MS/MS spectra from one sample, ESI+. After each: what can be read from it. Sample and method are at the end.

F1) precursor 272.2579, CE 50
57.0698:791[C4H9+] 62.0600:808[C2H8NO+] 94.0653:470[C6H8N+] 237.0199:538 244.2628:999[C15H34NO+] 272.2596:902[C16H34NO2+ (precursor)]
Annotation: Fragments are those of a N-acylethanolamine. Mass fits NAE 14:0, C16H33NO2, as [M+H]+. RT = 48 s

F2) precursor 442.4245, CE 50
57.0698:577[C4H9+] 59.0490:952[C3H7O+] 70.0653:363[C4H8N+] 71.0851:117[C5H11+] 88.0756:530[C4H10NO+] 96.1315:113 102.0915:166[C5H12NO+] 171.1375:570[C10H19O2+] 199.1689:849[C12H23O2+] 245.1312:117 270.2783:733[C17H36NO+] 298.3120:338 442.4256:999[C27H56NO3+ (precursor)]
Annotation: Ion formula probably C27H56NO3+. RT = 48 s

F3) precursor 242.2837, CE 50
57.0698:156[C4H9+] 60.0808:24[C3H10N+] 71.0855:63[C5H11+] 124.9404:24 132.8305:24 154.9929:22 238.8358:33 242.2838:999[C16H36N+ (precursor)]
Annotation: Ion formula C16H36N+; adduct and structure open. RT = 51 s

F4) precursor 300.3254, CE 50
57.0698:380[C4H9+] 58.0651:38[C3H8N+] 62.0599:270[C2H8NO+] 71.0856:125[C5H11+] 72.0809:45[C4H10N+] 75.1042:34 85.1012:56[C6H13+] 90.0914:52[C4H12NO+] 212.0357:36 226.2539:91 244.2631:363[C15H34NO+] 300.3255:999[C19H42NO+ (precursor)]
Annotation: Ion formula C19H42NO+; adduct and structure open. RT = 53 s

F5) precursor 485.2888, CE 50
91.0541:547[C7H7+] 105.0697:160[C8H9+] 133.1010:999[C10H13+] 147.0803:41[C10H11O+]
Annotation: C29H40O6, [M+H]+: C(O)(CO)C1OC(c2ccc(CCC)cc2)OC2C(CCC)OC(c3ccc(CCC)cc3)OC12 or an isomer (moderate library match). RT = 43 s

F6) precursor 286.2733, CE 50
57.0698:448[C4H9+] 58.0650:291[C3H8N+] 71.0855:196[C5H11+] 76.0758:49[C3H10NO+] 85.1012:100[C6H13+] 86.0598:712[C4H8NO+] 100.0757:222[C5H10NO+] 104.0708:48[C4H10NO2+] 104.1066:69[C5H14NO+] 268.2266:52 268.2633:999[C17H34NO+] 286.2738:273[C17H36NO2+ (precursor)]
Annotation: Ion C17H36NO2+, likely [M+H]+ of C17H35NO2; structure open. RT = 51 s

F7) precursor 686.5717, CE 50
81.0696:154[C6H9+] 83.0855:69[C6H11+] 85.1012:85[C6H13+] 95.0854:194[C7H11+] 97.1012:44[C7H13+] 100.0441:99 101.0403:999 109.1011:76[C8H13+] 135.1171:43[C10H15+] 156.0704:45 157.0664:467 313.2737:171[C19H37O3+] 357.2802:69 413.3071:534 551.5056:81 651.5372:154
Annotation: Lipid: DG 16:0_24:6 (C43H72O5, [M+NH4]+). RT = 45 s

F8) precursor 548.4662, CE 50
70.0651:117 88.0756:234 102.0913:46 203.1427:212[C14H19O+] 219.1741:999[C15H23O+] 270.2790:497[C17H36NO+] 548.4669:645[C34H62NO4+ (precursor)]
Annotation: Formula only (level 4): ion C34H62NO4+; adduct uncertain. RT = 46 s

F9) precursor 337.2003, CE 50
55.0541:620[C4H7+] 55.9340:244 57.0699:838[C4H9+] 67.0542:569[C5H7+] 69.0700:292[C5H9+] 79.0544:418[C6H7+] 81.0700:666[C6H9+] 85.0650:269[C5H9O+] 91.0540:377[C7H7+] 93.0699:308[C7H9+] 111.0802:522[C7H11O+] 123.1182:234 127.0753:339[C7H11O2+] 149.0962:999[C10H13O+] 274.2718:247
Annotation: Ion formula probably C19H29O5+. RT = 45 s

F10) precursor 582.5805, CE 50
69.0697:34[C5H9+] 70.0650:201 71.0855:97[C5H11+] 85.1010:34[C6H13+] 88.0756:273 102.0911:179 298.3100:838[C19H40NO+] 311.2940:785[C20H39O2+] 316.3199:81[C19H42NO2+] 582.5810:999[C37H76NO3+ (precursor)]
Annotation: Ion formula C37H76NO3+; adduct and structure open. RT = 45 s

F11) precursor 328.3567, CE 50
57.0698:396[C4H9+] 62.0600:293[C2H8NO+] 71.0855:245[C5H11+] 85.1014:79[C6H13+] 118.1227:76[C6H16NO+] 254.2838:65[C17H36N+] 272.2938:350[C17H38NO+] 328.3571:999[C21H46NO+ (precursor)]
Annotation: Ion formula C21H46NO+; adduct and structure open. RT = 49 s

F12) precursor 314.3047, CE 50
57.0698:439[C4H9+] 58.0652:140[C3H8N+] 71.0854:182[C5H11+] 85.1012:58[C6H13+] 86.0599:694[C4H8NO+] 100.0756:290[C5H10NO+] 104.0706:55[C4H10NO2+] 244.2627:50[C15H34NO+] 270.2796:85[C17H36NO+] 296.2945:999[C19H38NO+] 314.3037:304[C19H40NO2+ (precursor)]
Annotation: Ion C19H40NO2+, likely [M+H]+ of C19H39NO2; structure open. RT = 50 s

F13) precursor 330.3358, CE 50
57.0697:301[C4H9+] 58.0653:45[C3H8N+] 70.0650:203[C4H8N+] 71.0856:116[C5H11+] 85.1015:53[C6H13+] 87.0439:999[C4H7O2+] 88.0757:423[C4H10NO+] 106.0861:220[C4H12NO2+] 270.2787:413[C17H36NO+] 330.3390:118[C20H44NO2+ (precursor)]
Annotation: Ion formula C20H44NO2+; adduct and structure open. RT = 52 s.
Candidates, with the chance of each: 2-[hexadecyl(2-hydroxyethyl)amino]ethanol, CCCCCCCCCCCCCCCCN(CCO)CCO as [M+H]+: 0.36 | eicosanoate, CCCCCCCCCCCCCCCCCCCC(=O)O as [M+NH4]+: 0.04 | not listed: 0.60

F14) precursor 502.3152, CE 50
57.0336:80[C3H5O+] 57.0698:203[C4H9+] 67.0543:103[C5H7+] 69.0335:85[C4H5O+] 69.0699:98[C5H9+] 79.0543:95[C6H7+] 81.0698:136[C6H9+] 83.0853:79[C6H11+] 85.0284:115[C4H5O2+] 85.0650:117[C5H9O+] 91.0541:328[C7H7+] 105.0701:120[C8H9+] 111.0807:144[C7H11O+] 127.0755:94[C7H11O2+] 133.1011:999[C10H13+] 149.0961:350[C10H13O+] 153.0912:99[C9H13O2+] 171.1015:176[C9H15O3+]
Annotation: Ion formula C29H44NO6+; adduct and structure open. RT = 43 s

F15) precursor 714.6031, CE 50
79.0540:42[C6H7+] 81.0696:128[C6H9+] 83.0857:71[C6H11+] 85.1012:55[C6H13+] 95.0854:186[C7H11+] 97.1013:58[C7H13+] 100.0438:124 101.0403:999 109.1013:94[C8H13+] 156.0705:62 157.0664:529 313.2738:73[C19H37O3+] 341.3052:78[C21H41O3+] 413.3063:270 441.3382:287 579.5329:75[C37H71O4+] 679.5684:149
Annotation: Lipid: DG 42:6 (C45H76O5, [M+NH4]+). RT = 45 s

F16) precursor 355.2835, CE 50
55.0543:594[C4H7+] 57.0336:294[C3H5O+] 57.0698:930[C4H9+] 60.0002:193 67.0541:518[C5H7+] 67.0954:171 69.0698:568[C5H9+] 71.0854:949[C5H11+] 79.0542:187[C6H7+] 81.0697:999[C6H9+] 83.0853:426[C6H11+] 85.1011:169[C6H13+] 95.0852:920[C7H11+] 97.1009:230[C7H13+] 109.1011:319[C8H13+] 282.3313:174 355.2829:617[C21H39O4+ (precursor)]
Annotation: Ion formula C21H39O4+; adduct and structure open. RT = 47 s

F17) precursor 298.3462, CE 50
57.0697:98[C4H9+] 58.0651:20[C3H8N+] 71.0854:35[C5H11+] 72.0807:22[C4H10N+] 74.0964:315[C4H12N+] 88.0757:26 298.3466:999[C20H44N+ (precursor)]
Annotation: Ion formula C20H44N+; adduct and structure open. RT = 48 s

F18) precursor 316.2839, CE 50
57.0698:716[C4H9+] 70.0650:523[C4H8N+] 71.0854:315[C5H11+] 85.1010:146[C6H13+] 88.0755:809[C4H10NO+] 106.0861:999[C4H12NO2+] 298.3097:91
Annotation: Ion formula C18H38NO3+; adduct and structure open. RT = 52 s.
Candidates for C18H37NO3 [M+H]+, with the chance of each: N,N-bis(2-hydroxyethyl)tetradecanamide, CCCCCCCCCCCCCC(=O)N(CCO)CCO: 0.25 | not listed: 0.75

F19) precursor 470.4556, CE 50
57.0697:387[C4H9+] 70.0649:294[C4H8N+] 71.0857:146[C5H11+] 88.0756:471[C4H10NO+] 95.0856:55[C7H11+] 102.0915:96[C5H12NO+] 227.2003:999[C14H27O2+] 229.8972:53 270.2785:562[C17H36NO+] 353.6516:50 366.3928:54 470.4559:766[C29H60NO3+ (precursor)]
Annotation: Ion formula probably C29H60NO3+. Class: Fatty Acyls. RT = 47 s

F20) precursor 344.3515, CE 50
57.0700:507[C4H9+] 70.0651:460 88.0756:999 106.0868:400 191.1651:298
Annotation: Ion formula C21H46NO2+; adduct and structure open. RT = 54 s

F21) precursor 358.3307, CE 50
57.0698:249[C4H9+] 70.0652:203[C4H8N+] 71.0851:117[C5H11+] 87.0439:999[C4H7O2+] 88.0755:480[C4H10NO+] 106.0866:230[C4H12NO2+] 109.8754:67 115.0755:128[C6H11O2+] 197.0889:83 202.8651:75 287.9063:82 298.3095:355[C19H40NO+] 358.3297:694[C21H44NO3+ (precursor)]
Annotation: Ion formula probably C21H44NO3+. RT = 50 s.
Candidates for C21H43NO3 [M+H]+, with the chance of each: CCCCCCCCCCCCCCCN(CCO)CCOC(C)=O (in silico): 0.10 | not listed: 0.90

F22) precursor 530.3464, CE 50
57.0698:176[C4H9+] 69.0334:82[C4H5O+] 69.0697:92[C5H9+] 79.0540:91[C6H7+] 81.0697:118[C6H9+] 85.0285:53[C4H5O2+] 85.0647:140[C5H9O+] 91.0541:342[C7H7+] 93.0699:63[C7H9+] 105.0697:112[C8H9+] 109.0650:53[C7H9O+] 111.0801:138[C7H11O+] 127.0752:117[C7H11O2+] 133.1011:999[C10H13+] 149.0961:378[C10H13O+] 153.0913:125[C9H13O2+] 171.1015:200[C9H15O3+] 189.1120:90[C9H17O4+]
Annotation: Ion formula C31H48NO6+; adduct and structure open. RT = 43 s

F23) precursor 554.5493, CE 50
70.0650:149 71.0854:74[C5H11+] 85.1011:34[C6H13+] 88.0755:207 95.0853:34[C7H11+] 102.0912:115 270.2789:154[C17H36NO+] 283.2629:615[C18H35O2+] 298.3101:575[C19H40NO+] 311.2942:158[C20H39O2+] 316.3204:45[C19H42NO2+] 554.5499:999[C35H72NO3+ (precursor)]
Annotation: Ion formula C35H72NO3+; adduct and structure open. RT = 45 s

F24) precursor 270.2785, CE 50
57.0698:145[C4H9+] 70.0649:113[C4H8N+] 71.0852:85[C5H11+] 85.1009:33[C6H13+] 88.0755:266[C4H10NO+] 134.8708:13 191.8798:14 270.2792:999[C17H36NO+ (precursor)]
Annotation: Ion formula C17H36NO+; adduct and structure open. RT = 51 s

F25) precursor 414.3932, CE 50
57.0403:41 57.0697:669[C4H9+] 70.0652:149[C4H8N+] 71.0855:67[C5H11+] 73.0284:79[C3H5O2+] 88.0756:251[C4H10NO+] 102.0914:85[C5H12NO+] 171.1377:999[C10H19O2+] 270.2787:622[C17H36NO+] 362.1051:45 363.2595:46 414.3931:603[C25H52NO3+ (precursor)]
Annotation: Ion formula probably C25H52NO3+. RT = 48 s

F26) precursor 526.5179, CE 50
57.0698:239[C4H9+] 69.0698:52[C5H9+] 70.0650:226 71.0855:118[C5H11+] 85.1010:65[C6H13+] 88.0755:322 89.0597:58 95.0855:50[C7H11+] 102.0912:183 270.2788:877[C17H36NO+] 283.2627:909[C18H35O2+] 288.2901:72[C17H38NO2+] 526.5184:999[C33H68NO3+ (precursor)]
Annotation: Ion formula C33H68NO3+; adduct and structure open. RT = 45 s

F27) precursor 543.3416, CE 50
59.0603:999[C2H7N2+]
Annotation: Ion formula C31H47N2O6+; adduct and structure open. This ion alone may not settle the call. RT = 44 s

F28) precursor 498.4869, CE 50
55.0398:66 57.0698:157[C4H9+] 70.0650:92[C4H8N+] 71.0853:147[C5H11+] 85.1007:73[C6H13+] 88.0755:470[C4H10NO+] 102.0912:89[C5H12NO+] 196.8494:62 227.2000:87[C14H27O2+] 240.2587:70 255.2314:970[C16H31O2+] 270.2788:546[C17H36NO+] 498.4877:999[C31H64NO3+ (precursor)]
Annotation: Ion formula C31H64NO3+; adduct and structure open. RT = 47 s

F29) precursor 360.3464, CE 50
57.0698:214[C4H9+] 58.0652:37[C3H8N+] 70.0650:210[C4H8N+] 71.0854:75[C5H11+] 85.1013:38[C6H13+] 88.0756:332[C4H10NO+] 91.0546:37[C7H7+] 102.0912:111[C5H12NO+] 106.0866:18[C4H12NO2+] 114.0720:208 298.3098:433[C19H40NO+] 324.3069:63 342.3367:37[C21H44NO2+] 360.3470:999[C21H46NO3+ (precursor)]
Annotation: Ion C21H46NO3+, likely [M+H]+ of C21H45NO3; structure open. Class: Organonitrogen compounds. RT = 52 s.
Candidates for C21H45NO3 [M+H]+, with the chance of each: CCCCCCCCCCCCCCCN(CCO)CCOCCO (in silico): 0.22 | not listed: 0.78

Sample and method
Instrument: Thermo Orbitrap Exploris 240
Run type: blank
Data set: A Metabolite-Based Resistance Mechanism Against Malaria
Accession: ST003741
